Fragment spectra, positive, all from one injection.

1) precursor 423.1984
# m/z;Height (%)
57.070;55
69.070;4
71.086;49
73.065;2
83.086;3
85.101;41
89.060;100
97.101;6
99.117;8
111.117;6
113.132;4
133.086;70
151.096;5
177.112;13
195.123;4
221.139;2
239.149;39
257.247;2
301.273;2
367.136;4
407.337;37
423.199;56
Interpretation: Likely formula C20H32O8 ([M+Na]+, ion C20H32NaO8+). Class: Carboxylic acids and derivatives. Another ion of the same compound would help confirm this. Confidence 0.92. Retention time: 4.4 min.
Peak formulas, by exact mass: 57.070 = C4H9+ | 71.086 = C5H11+ | 85.101 = C6H13+ | 89.060 = C4H9O2+ | 97.101 = C7H13+ | 99.117 = C7H15+ | 111.117 = C8H15+ | 133.086 = C6H13O3+ | 151.096 = C6H15O4+ | 177.112 = C8H17O4+ | 239.149 = C10H23O6+ | 367.136 = C16H24NaO8+ | 423.199 = precursor

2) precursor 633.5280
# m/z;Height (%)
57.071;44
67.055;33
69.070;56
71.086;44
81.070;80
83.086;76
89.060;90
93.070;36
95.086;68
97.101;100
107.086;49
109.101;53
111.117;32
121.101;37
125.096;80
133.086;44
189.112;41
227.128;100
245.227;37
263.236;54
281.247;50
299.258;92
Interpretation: Ion formula C36H73O8+; adduct and structure open. Confidence 0.90. Retention time: 4.0 min.
Peak formulas, by exact mass: 57.071 = C4H9+ | 67.055 = C5H7+ | 69.070 = C5H9+ | 71.086 = C5H11+ | 81.070 = C6H9+ | 83.086 = C6H11+ | 93.070 = C7H9+ | 95.086 = C7H11+ | 97.101 = C7H13+ | 107.086 = C8H11+ | 109.101 = C8H13+ | 111.117 = C8H15+ | 121.101 = C9H13+ | 125.096 = C8H13O+ | 189.112 = C9H17O4+ | 227.128 = C12H19O4+ | 245.227 = C18H29+ | 263.236 = C18H31O+ | 281.247 = C18H33O2+ | 299.258 = C18H35O3+

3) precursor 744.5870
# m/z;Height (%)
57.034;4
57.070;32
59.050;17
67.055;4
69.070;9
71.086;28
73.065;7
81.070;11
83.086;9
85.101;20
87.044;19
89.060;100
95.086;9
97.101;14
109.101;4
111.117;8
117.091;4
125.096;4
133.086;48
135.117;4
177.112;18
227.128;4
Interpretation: Likely formula C38H78O12 ([M+NH4]+, ion C38H82NO12+). Class: Organooxygen compounds. Confidence 0.95. Retention time: 5.4 min.
Structure candidates for C38H78O12 [M+NH4]+, most likely first: CCCCCCCCCCCCCCCCOCCOCCOCCOCCOCCOCCOCCOCCOCCOCCOCCO 0.44 | other 0.56
Peak formulas, by exact mass: 57.070 = C4H9+ | 59.050 = C3H7O+ | 67.055 = C5H7+ | 69.070 = C5H9+ | 71.086 = C5H11+ | 73.065 = C4H9O+ | 81.070 = C6H9+ | 83.086 = C6H11+ | 85.101 = C6H13+ | 87.044 = C4H7O2+ | 89.060 = C4H9O2+ | 95.086 = C7H11+ | 97.101 = C7H13+ | 109.101 = C8H13+ | 111.117 = C8H15+ | 125.096 = C8H13O+ | 133.086 = C6H13O3+ | 177.112 = C8H17O4+ | 227.128 = C12H19O4+

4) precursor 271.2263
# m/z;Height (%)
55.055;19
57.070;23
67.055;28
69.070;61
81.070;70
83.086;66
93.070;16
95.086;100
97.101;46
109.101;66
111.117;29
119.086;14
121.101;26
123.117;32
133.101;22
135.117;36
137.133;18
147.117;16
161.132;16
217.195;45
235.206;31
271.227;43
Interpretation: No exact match. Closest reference: Neodihydroprotolichesterinic acid, CC1C(=O)OC(CCCCCCCCCC(C)(C)C)C1C(=O)O ([M+H]+ 327.2530), shifted by -56.0262 (-C3H4O). (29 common, 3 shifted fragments) Ion C16H31O3+, neutral C16H30O3. The scaffold is a hypothesis. Retention time: 4.1 min.
Peak formulas, by exact mass: 55.055 = C4H7+ | 57.070 = C4H9+ | 67.055 = C5H7+ | 69.070 = C5H9+ | 81.070 = C6H9+ | 83.086 = C6H11+ | 93.070 = C7H9+ | 95.086 = C7H11+ | 97.101 = C7H13+ | 109.101 = C8H13+ | 111.117 = C8H15+ | 119.086 = C9H11+ | 121.101 = C9H13+ | 123.117 = C9H15+ | 133.101 = C10H13+ | 135.117 = C10H15+ | 137.133 = C10H17+ | 147.117 = C11H15+ | 217.195 = C16H25+ | 235.206 = C16H27O+ | 271.227 = precursor

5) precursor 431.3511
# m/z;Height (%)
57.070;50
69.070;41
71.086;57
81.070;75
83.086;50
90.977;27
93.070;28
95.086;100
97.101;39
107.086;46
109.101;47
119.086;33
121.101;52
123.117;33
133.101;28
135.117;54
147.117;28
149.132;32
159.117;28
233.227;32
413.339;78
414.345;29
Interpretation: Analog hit: Ergosterol peroxide | CC(C)C(C)C=CC(C)C1CCC2C1(C)CCC1C23C=CC2(CC(O)CCC12C)OO3 | [M+H]+ | delta +2.0157 | +H2. 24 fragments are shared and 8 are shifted. So [M+H]+ of C28H46O3. The scaffold is a hypothesis. Retention time: 5.1 min.
Peak formulas, by exact mass: 57.070 = C4H9+ | 69.070 = C5H9+ | 71.086 = C5H11+ | 81.070 = C6H9+ | 83.086 = C6H11+ | 93.070 = C7H9+ | 95.086 = C7H11+ | 97.101 = C7H13+ | 107.086 = C8H11+ | 109.101 = C8H13+ | 119.086 = C9H11+ | 121.101 = C9H13+ | 123.117 = C9H15+ | 133.101 = C10H13+ | 135.117 = C10H15+ | 147.117 = C11H15+ | 149.132 = C11H17+ | 159.117 = C12H15+ | 413.339 = C28H45O2+

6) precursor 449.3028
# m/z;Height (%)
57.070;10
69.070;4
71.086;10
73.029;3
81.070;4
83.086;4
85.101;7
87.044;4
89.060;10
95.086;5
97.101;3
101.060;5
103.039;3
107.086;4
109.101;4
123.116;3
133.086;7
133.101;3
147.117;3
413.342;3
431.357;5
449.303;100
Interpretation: Likely formula C28H42O3 ([M+Na]+, ion C28H42NaO3+). Another ion of the same compound would help confirm this. Confidence 0.92. Retention time: 5.1 min.
Peak formulas, by exact mass: 57.070 = C4H9+ | 69.070 = C5H9+ | 71.086 = C5H11+ | 73.029 = C3H5O2+ | 81.070 = C6H9+ | 83.086 = C6H11+ | 85.101 = C6H13+ | 87.044 = C4H7O2+ | 95.086 = C7H11+ | 97.101 = C7H13+ | 101.060 = C5H9O2+ | 103.039 = C4H7O3+ | 107.086 = C8H11+ | 109.101 = C8H13+ | 123.116 = C9H15+ | 133.101 = C10H13+ | 147.117 = C11H15+ | 449.303 = precursor

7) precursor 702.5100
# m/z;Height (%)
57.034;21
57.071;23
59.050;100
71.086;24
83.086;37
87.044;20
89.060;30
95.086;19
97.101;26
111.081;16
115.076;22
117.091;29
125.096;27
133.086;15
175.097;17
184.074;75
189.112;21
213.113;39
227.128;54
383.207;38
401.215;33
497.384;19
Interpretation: Fragments are those of a phosphatidylcholine. Mass fits PC 30:2, C38H72NO8P, as [M+H]+. Retention time: 5.7 min.
Peak formulas, by exact mass: 57.034 = C3H5O+ | 57.071 = C4H9+ | 59.050 = C3H7O+ | 71.086 = C5H11+ | 83.086 = C6H11+ | 87.044 = C4H7O2+ | 95.086 = C7H11+ | 97.101 = C7H13+ | 111.081 = C7H11O+ | 115.076 = C6H11O2+ | 117.091 = C6H13O2+ | 125.096 = C8H13O+ | 175.097 = C8H15O4+ | 184.074 = C5H15NO4P+ | 189.112 = C9H17O4+ | 213.113 = C11H17O4+ | 227.128 = C12H19O4+

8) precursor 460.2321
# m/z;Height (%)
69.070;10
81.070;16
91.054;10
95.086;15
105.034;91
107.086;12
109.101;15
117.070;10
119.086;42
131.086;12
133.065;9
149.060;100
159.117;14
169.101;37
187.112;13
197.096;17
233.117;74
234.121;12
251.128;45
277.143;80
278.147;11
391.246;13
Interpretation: Likely formula C25H30O7 ([M+NH4]+, ion C25H34NO7+). Class: Benzene and substituted derivatives. Confidence 0.94. Retention time: 4.0 min.
Peak formulas, by exact mass: 69.070 = C5H9+ | 81.070 = C6H9+ | 91.054 = C7H7+ | 95.086 = C7H11+ | 105.034 = C7H5O+ | 107.086 = C8H11+ | 109.101 = C8H13+ | 117.070 = C9H9+ | 119.086 = C9H11+ | 131.086 = C10H11+ | 133.065 = C9H9O+ | 149.060 = C9H9O2+ | 159.117 = C12H15+ | 169.101 = C13H13+ | 187.112 = C13H15O+ | 197.096 = C14H13O+ | 233.117 = C14H17O3+ | 251.128 = C14H19O4+ | 277.143 = C16H21O4+

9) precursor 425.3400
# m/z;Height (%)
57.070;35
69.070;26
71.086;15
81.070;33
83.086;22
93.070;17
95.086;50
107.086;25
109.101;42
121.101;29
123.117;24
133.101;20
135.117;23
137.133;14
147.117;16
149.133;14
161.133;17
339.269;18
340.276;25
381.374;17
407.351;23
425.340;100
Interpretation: Ion formula C29H45O2+; adduct and structure open. Confidence 1.00. Retention time: 5.4 min.
Peak formulas, by exact mass: 57.070 = C4H9+ | 69.070 = C5H9+ | 71.086 = C5H11+ | 81.070 = C6H9+ | 83.086 = C6H11+ | 93.070 = C7H9+ | 95.086 = C7H11+ | 107.086 = C8H11+ | 109.101 = C8H13+ | 121.101 = C9H13+ | 123.117 = C9H15+ | 133.101 = C10H13+ | 135.117 = C10H15+ | 137.133 = C10H17+ | 147.117 = C11H15+ | 149.133 = C11H17+ | 161.133 = C12H17+ | 339.269 = C24H35O+ | 340.276 = C24H36O+• | 425.340 = precursor

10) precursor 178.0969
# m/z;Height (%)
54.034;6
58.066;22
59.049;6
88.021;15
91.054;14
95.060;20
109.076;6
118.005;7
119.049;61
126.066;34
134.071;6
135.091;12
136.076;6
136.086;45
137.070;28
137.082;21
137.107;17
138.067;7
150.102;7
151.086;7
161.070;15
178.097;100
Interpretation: Ion formula C9H12N3O+; adduct and structure open. Confidence 0.92. Retention time: 6.4 min.
Peak formulas, by exact mass: 54.034 = C3H4N+ | 58.066 = C3H8N+ | 59.049 = C3H7O+ | 91.054 = C7H7+ | 95.060 = C5H7N2+ | 109.076 = C6H9N2+ | 119.049 = C8H7O+ | 126.066 = C5H8N3O+ | 134.071 = C7H8N3+ | 135.091 = C8H11N2+ | 136.076 = C8H10NO+ | 136.086 = C7H10N3+ | 137.070 = C7H9N2O+ | 138.067 = C6H8N3O+ | 150.102 = C8H12N3+ | 151.086 = C8H11N2O+ | 161.070 = C9H9N2O+ | 178.097 = precursor

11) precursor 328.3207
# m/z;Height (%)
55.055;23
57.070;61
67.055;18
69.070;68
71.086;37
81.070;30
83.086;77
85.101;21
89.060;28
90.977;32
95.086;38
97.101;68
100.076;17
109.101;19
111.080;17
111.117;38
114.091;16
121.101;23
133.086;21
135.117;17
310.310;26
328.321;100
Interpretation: Ion formula C20H42NO2+; adduct and structure open. Class: Fatty Acyls. Confidence 1.00. Retention time: 5.4 min.
Peak formulas, by exact mass: 55.055 = C4H7+ | 57.070 = C4H9+ | 67.055 = C5H7+ | 69.070 = C5H9+ | 71.086 = C5H11+ | 81.070 = C6H9+ | 83.086 = C6H11+ | 85.101 = C6H13+ | 95.086 = C7H11+ | 97.101 = C7H13+ | 100.076 = C5H10NO+ | 109.101 = C8H13+ | 111.080 = C7H11O+ | 111.117 = C8H15+ | 114.091 = C6H12NO+ | 121.101 = C9H13+ | 135.117 = C10H15+ | 310.310 = C20H40NO+ | 328.321 = precursor

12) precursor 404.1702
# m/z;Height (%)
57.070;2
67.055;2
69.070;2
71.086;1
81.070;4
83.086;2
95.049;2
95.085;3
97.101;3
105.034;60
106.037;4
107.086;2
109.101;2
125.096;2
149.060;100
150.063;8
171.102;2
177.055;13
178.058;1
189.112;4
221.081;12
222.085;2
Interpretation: Likely formula C21H22O7 ([M+NH4]+, ion C21H26NO7+). Confidence 0.95. Retention time: 4.1 min.
Structure candidates for C21H22O7 [M+NH4]+, most likely first: O=C(OCCOCCOCCOC(=O)c1ccccc1)C(=O)c1ccccc1 0.44 | CC(OC(=O)c1ccccc1)C(=O)OCCOCCOC(=O)c1ccccc1 (in silico) 0.08 | other 0.48
Peak formulas, by exact mass: 105.034 = C7H5O+ | 149.060 = C9H9O2+ | 177.055 = C10H9O3+ | 189.112 = C9H17O4+ | 221.081 = C12H13O4+

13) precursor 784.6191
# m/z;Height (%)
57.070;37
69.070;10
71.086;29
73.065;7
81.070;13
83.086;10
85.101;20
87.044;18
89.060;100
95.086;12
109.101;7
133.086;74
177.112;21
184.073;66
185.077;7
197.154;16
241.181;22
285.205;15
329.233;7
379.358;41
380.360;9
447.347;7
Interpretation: The ion is best explained as C45H87NO7P+. Retention time: 5.5 min.
Peak formulas, by exact mass: 57.070 = C4H9+ | 69.070 = C5H9+ | 71.086 = C5H11+ | 73.065 = C4H9O+ | 81.070 = C6H9+ | 83.086 = C6H11+ | 85.101 = C6H13+ | 87.044 = C4H7O2+ | 95.086 = C7H11+ | 109.101 = C8H13+ | 184.073 = C5H15NO4P+ | 197.154 = C12H21O2+ | 241.181 = C14H25O3+ | 285.205 = C16H29O4+ | 379.358 = C25H47O2+ | 447.347 = C28H47O4+

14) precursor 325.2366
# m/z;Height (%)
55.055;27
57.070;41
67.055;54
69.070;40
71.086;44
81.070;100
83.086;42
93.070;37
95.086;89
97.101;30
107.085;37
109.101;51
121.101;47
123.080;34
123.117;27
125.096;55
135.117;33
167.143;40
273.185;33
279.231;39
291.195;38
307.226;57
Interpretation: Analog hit: 8-hydroxy-8-(3-octyloxiran-2-yl)octanoic acid | CCCCCCCCC1OC1C(O)CCCCCCC(=O)O | [M+H-H2O]+ | delta +27.9949 | +CO. 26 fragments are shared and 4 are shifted. Ion formula C19H33O4+. The formula is firmer than the structure. Retention time: 4.0 min.
Peak formulas, by exact mass: 55.055 = C4H7+ | 57.070 = C4H9+ | 67.055 = C5H7+ | 69.070 = C5H9+ | 71.086 = C5H11+ | 81.070 = C6H9+ | 83.086 = C6H11+ | 93.070 = C7H9+ | 95.086 = C7H11+ | 97.101 = C7H13+ | 107.085 = C8H11+ | 109.101 = C8H13+ | 121.101 = C9H13+ | 123.080 = C8H11O+ | 123.117 = C9H15+ | 125.096 = C8H13O+ | 135.117 = C10H15+ | 279.231 = C18H31O2+ | 307.226 = C19H31O3+

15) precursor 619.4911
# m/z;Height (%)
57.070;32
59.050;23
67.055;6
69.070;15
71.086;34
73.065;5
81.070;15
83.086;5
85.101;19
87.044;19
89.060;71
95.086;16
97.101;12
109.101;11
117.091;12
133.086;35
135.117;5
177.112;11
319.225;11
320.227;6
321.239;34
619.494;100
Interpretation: Likely formula C36H68O6 ([M+Na]+, ion C36H68NaO6+). Confidence 0.92. Retention time: 5.7 min.
Peak formulas, by exact mass: 57.070 = C4H9+ | 59.050 = C3H7O+ | 67.055 = C5H7+ | 69.070 = C5H9+ | 71.086 = C5H11+ | 73.065 = C4H9O+ | 81.070 = C6H9+ | 83.086 = C6H11+ | 85.101 = C6H13+ | 87.044 = C4H7O2+ | 95.086 = C7H11+ | 97.101 = C7H13+ | 109.101 = C8H13+ | 117.091 = C6H13O2+ | 135.117 = C10H15+ | 321.239 = C18H34NaO3+ | 619.494 = precursor

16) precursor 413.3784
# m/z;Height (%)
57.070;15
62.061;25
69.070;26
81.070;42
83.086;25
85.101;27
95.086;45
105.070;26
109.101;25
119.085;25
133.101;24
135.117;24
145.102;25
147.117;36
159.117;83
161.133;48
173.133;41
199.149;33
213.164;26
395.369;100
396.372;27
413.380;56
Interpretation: Ion formula C29H49O+; adduct and structure open. Class: Steroids and steroid derivatives. Confidence 1.00. Retention time: 5.8 min.
Peak formulas, by exact mass: 57.070 = C4H9+ | 69.070 = C5H9+ | 81.070 = C6H9+ | 83.086 = C6H11+ | 85.101 = C6H13+ | 95.086 = C7H11+ | 105.070 = C8H9+ | 109.101 = C8H13+ | 119.085 = C9H11+ | 133.101 = C10H13+ | 135.117 = C10H15+ | 145.102 = C11H13+ | 147.117 = C11H15+ | 159.117 = C12H15+ | 161.133 = C12H17+ | 173.133 = C13H17+ | 199.149 = C15H19+ | 213.164 = C16H21+ | 395.369 = C29H47+ | 413.380 = precursor

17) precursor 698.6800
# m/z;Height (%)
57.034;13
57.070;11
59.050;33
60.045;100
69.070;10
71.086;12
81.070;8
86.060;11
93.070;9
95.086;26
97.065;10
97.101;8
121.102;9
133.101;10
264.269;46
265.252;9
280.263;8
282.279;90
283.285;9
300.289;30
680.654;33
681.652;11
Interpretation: Level 4: C47H88NO2+. Retention time: 6.1 min.
Peak formulas, by exact mass: 57.034 = C3H5O+ | 57.070 = C4H9+ | 59.050 = C3H7O+ | 69.070 = C5H9+ | 71.086 = C5H11+ | 81.070 = C6H9+ | 93.070 = C7H9+ | 95.086 = C7H11+ | 97.065 = C6H9O+ | 97.101 = C7H13+ | 121.102 = C9H13+ | 133.101 = C10H13+ | 264.269 = C18H34N+ | 265.252 = C18H33O+ | 280.263 = C18H34NO+ | 282.279 = C18H36NO+ | 300.289 = C18H38NO2+ | 681.652 = C47H85O2+

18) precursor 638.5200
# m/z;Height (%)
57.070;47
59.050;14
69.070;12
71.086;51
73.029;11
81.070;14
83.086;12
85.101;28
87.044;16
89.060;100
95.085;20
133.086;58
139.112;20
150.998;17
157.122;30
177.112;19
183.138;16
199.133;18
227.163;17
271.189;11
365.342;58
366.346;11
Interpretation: Likely formula C34H68O9 ([M+NH4]+, ion C34H72NO9+). Confidence 0.93. Retention time: 5.4 min.
Structure candidates for C34H68O9 [M+NH4]+, most likely first: CCCCCCCCC=CCCCCCCCCOCCOCCOCCOCCOCCOCCOCCOCCO 0.11 | CCCCCCCCC=CCCCCCCCCC(O)COCCOCCOCCOCCOCCOCCOCCO 0.06 | other 0.83
Peak formulas, by exact mass: 57.070 = C4H9+ | 59.050 = C3H7O+ | 69.070 = C5H9+ | 71.086 = C5H11+ | 73.029 = C3H5O2+ | 81.070 = C6H9+ | 83.086 = C6H11+ | 85.101 = C6H13+ | 87.044 = C4H7O2+ | 95.085 = C7H11+ | 139.112 = C9H15O+ | 157.122 = C9H17O2+ | 183.138 = C11H19O2+ | 199.133 = C11H19O3+ | 227.163 = C13H23O3+ | 271.189 = C15H27O4+

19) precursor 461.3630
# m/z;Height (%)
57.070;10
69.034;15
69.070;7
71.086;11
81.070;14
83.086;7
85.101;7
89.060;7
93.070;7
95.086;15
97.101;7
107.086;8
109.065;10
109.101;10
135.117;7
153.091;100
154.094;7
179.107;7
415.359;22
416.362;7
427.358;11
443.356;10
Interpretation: Ion formula C29H49O4+; adduct and structure open. Confidence 0.99. Retention time: 5.0 min.
Peak formulas, by exact mass: 57.070 = C4H9+ | 69.034 = C4H5O+ | 69.070 = C5H9+ | 71.086 = C5H11+ | 81.070 = C6H9+ | 83.086 = C6H11+ | 85.101 = C6H13+ | 93.070 = C7H9+ | 95.086 = C7H11+ | 97.101 = C7H13+ | 107.086 = C8H11+ | 109.065 = C7H9O+ | 109.101 = C8H13+ | 135.117 = C10H15+ | 153.091 = C9H13O2+ | 179.107 = C11H15O2+ | 415.359 = C28H47O2+

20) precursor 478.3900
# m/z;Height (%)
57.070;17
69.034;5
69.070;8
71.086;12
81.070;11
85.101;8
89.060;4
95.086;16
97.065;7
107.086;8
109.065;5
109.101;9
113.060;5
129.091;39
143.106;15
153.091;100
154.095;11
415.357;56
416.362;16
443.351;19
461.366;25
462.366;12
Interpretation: Best ion formula, uncertain: C29H52NO4+. Confidence 0.78. Retention time: 5.6 min.
Peak formulas, by exact mass: 57.070 = C4H9+ | 69.034 = C4H5O+ | 69.070 = C5H9+ | 71.086 = C5H11+ | 81.070 = C6H9+ | 85.101 = C6H13+ | 95.086 = C7H11+ | 97.065 = C6H9O+ | 107.086 = C8H11+ | 109.065 = C7H9O+ | 109.101 = C8H13+ | 113.060 = C6H9O2+ | 129.091 = C7H13O2+ | 143.106 = C8H15O2+ | 153.091 = C9H13O2+ | 415.357 = C28H47O2+ | 443.351 = C29H47O3+ | 461.366 = C29H49O4+

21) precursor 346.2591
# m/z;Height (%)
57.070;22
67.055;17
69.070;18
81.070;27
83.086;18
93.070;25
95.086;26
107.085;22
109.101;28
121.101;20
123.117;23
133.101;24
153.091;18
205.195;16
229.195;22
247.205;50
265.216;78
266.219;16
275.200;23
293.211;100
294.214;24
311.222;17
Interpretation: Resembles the [M+NH4]+ spectrum of bempedoic acid (CC(C)(CCCCCC(O)CCCCCC(C)(C)C(=O)O)C(=O)O, m/z 362.2901); the precursor differs by -CH4. (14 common, 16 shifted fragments) So [M+NH4]+ of C18H32O5. The formula is firmer than the structure. Retention time: 3.7 min.
Peak formulas, by exact mass: 57.070 = C4H9+ | 67.055 = C5H7+ | 69.070 = C5H9+ | 81.070 = C6H9+ | 83.086 = C6H11+ | 93.070 = C7H9+ | 95.086 = C7H11+ | 107.085 = C8H11+ | 109.101 = C8H13+ | 121.101 = C9H13+ | 123.117 = C9H15+ | 133.101 = C10H13+ | 229.195 = C17H25+ | 247.205 = C17H27O+ | 265.216 = C17H29O2+ | 275.200 = C18H27O2+ | 293.211 = C18H29O3+ | 311.222 = C18H31O4+

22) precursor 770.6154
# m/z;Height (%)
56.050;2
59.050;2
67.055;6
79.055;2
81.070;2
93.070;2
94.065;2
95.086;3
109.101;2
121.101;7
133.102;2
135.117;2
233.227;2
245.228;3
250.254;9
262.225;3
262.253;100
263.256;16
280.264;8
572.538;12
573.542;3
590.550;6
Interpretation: [M+H]+ of HexCer 38:2;O3, C44H83NO9. Confidence 0.95. Retention time: 6.7 min.
Peak formulas, by exact mass: 67.055 = C5H7+ | 121.101 = C9H13+ | 250.254 = C17H32N+ | 262.253 = C18H32N+ | 280.264 = C18H34NO+ | 590.550 = C38H72NO3+

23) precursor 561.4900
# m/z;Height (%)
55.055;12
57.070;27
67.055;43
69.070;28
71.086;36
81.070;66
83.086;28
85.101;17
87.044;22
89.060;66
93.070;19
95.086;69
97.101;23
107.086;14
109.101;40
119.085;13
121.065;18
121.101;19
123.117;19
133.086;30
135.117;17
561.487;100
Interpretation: Best ion formula, uncertain: C36H65O4+. Confidence 0.56. Retention time: 4.3 min.
Peak formulas, by exact mass: 55.055 = C4H7+ | 57.070 = C4H9+ | 67.055 = C5H7+ | 69.070 = C5H9+ | 71.086 = C5H11+ | 81.070 = C6H9+ | 83.086 = C6H11+ | 85.101 = C6H13+ | 87.044 = C4H7O2+ | 93.070 = C7H9+ | 95.086 = C7H11+ | 97.101 = C7H13+ | 107.086 = C8H11+ | 109.101 = C8H13+ | 119.085 = C9H11+ | 121.065 = C8H9O+ | 121.101 = C9H13+ | 123.117 = C9H15+ | 135.117 = C10H15+ | 561.487 = precursor

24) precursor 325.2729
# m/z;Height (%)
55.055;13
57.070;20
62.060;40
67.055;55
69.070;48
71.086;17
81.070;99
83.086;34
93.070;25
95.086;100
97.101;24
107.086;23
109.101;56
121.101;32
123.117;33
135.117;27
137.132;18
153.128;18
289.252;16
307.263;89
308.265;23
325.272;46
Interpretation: Ion formula C20H37O3+; adduct and structure open. Confidence 1.00. Retention time: 4.8 min.
Peak formulas, by exact mass: 55.055 = C4H7+ | 57.070 = C4H9+ | 67.055 = C5H7+ | 69.070 = C5H9+ | 71.086 = C5H11+ | 81.070 = C6H9+ | 83.086 = C6H11+ | 93.070 = C7H9+ | 95.086 = C7H11+ | 97.101 = C7H13+ | 107.086 = C8H11+ | 109.101 = C8H13+ | 121.101 = C9H13+ | 123.117 = C9H15+ | 135.117 = C10H15+ | 137.132 = C10H17+ | 153.128 = C10H17O+ | 289.252 = C20H33O+ | 307.263 = C20H35O2+ | 325.272 = precursor

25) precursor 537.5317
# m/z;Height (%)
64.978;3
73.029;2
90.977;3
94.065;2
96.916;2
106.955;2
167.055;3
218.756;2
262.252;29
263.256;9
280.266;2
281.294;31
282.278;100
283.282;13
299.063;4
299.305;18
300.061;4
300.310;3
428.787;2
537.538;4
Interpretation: Likely formula C34H68N2O2 ([M+H]+, ion C34H69N2O2+). Confidence 0.98. Retention time: 6.6 min.
Structure candidates for C34H68N2O2 [M+H]+, most likely first: N-[2-(hexadecanoylamino)ethyl]hexadecanamide, CCCCCCCCCCCCCCCC(=O)NCCNC(=O)CCCCCCCCCCCCCCC 0.45 | 2-hexyl-N-[2-(2-hexyldecanoylamino)ethyl]decanamide, CCCCCCCCC(CCCCCC)C(=O)NCCNC(=O)C(CCCCCC)CCCCCCCC 0.04 | other 0.51
Peak formulas, by exact mass: 262.252 = C18H32N+ | 281.294 = C18H37N2+ | 282.278 = C18H36NO+ | 299.305 = C18H39N2O+ | 537.538 = precursor

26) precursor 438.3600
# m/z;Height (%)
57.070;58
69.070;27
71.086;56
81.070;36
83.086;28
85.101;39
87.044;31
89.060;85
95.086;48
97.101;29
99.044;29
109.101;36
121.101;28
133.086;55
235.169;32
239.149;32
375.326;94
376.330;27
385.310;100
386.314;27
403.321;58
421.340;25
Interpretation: Likely formula C26H44O4 ([M+NH4]+, ion C26H48NO4+). Confidence 0.98. Retention time: 5.2 min.
Peak formulas, by exact mass: 57.070 = C4H9+ | 69.070 = C5H9+ | 71.086 = C5H11+ | 81.070 = C6H9+ | 83.086 = C6H11+ | 85.101 = C6H13+ | 87.044 = C4H7O2+ | 95.086 = C7H11+ | 97.101 = C7H13+ | 99.044 = C5H7O2+ | 109.101 = C8H13+ | 121.101 = C9H13+ | 235.169 = C15H23O2+ | 375.326 = C25H43O2+ | 385.310 = C26H41O2+ | 403.321 = C26H43O3+

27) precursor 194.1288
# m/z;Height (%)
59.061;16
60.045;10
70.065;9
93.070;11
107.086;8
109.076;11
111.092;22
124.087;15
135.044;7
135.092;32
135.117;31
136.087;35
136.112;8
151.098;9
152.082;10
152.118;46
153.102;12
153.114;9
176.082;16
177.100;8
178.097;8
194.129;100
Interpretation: Likely formula C10H15N3O ([M+H]+, ion C10H16N3O+). Confidence 0.84. Retention time: 7.7 min.
Peak formulas, by exact mass: 59.061 = C2H7N2+ | 60.045 = C2H6NO+ | 70.065 = C4H8N+ | 93.070 = C7H9+ | 107.086 = C8H11+ | 109.076 = C6H9N2+ | 111.092 = C6H11N2+ | 124.087 = C6H10N3+ | 135.092 = C8H11N2+ | 136.087 = C7H10N3+ | 136.112 = C9H14N+ | 151.098 = C9H13NO+• | 152.082 = C7H10N3O+ | 152.118 = C8H14N3+ | 153.102 = C8H13N2O+ | 178.097 = C9H12N3O+ | 194.129 = precursor

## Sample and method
Organism: Homo sapiens
MS platform: Q Exactive
Material: oral cavity swab
Extract: ethanol-water (9:1)
Method: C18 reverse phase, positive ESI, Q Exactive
Time: day 3
MassIVE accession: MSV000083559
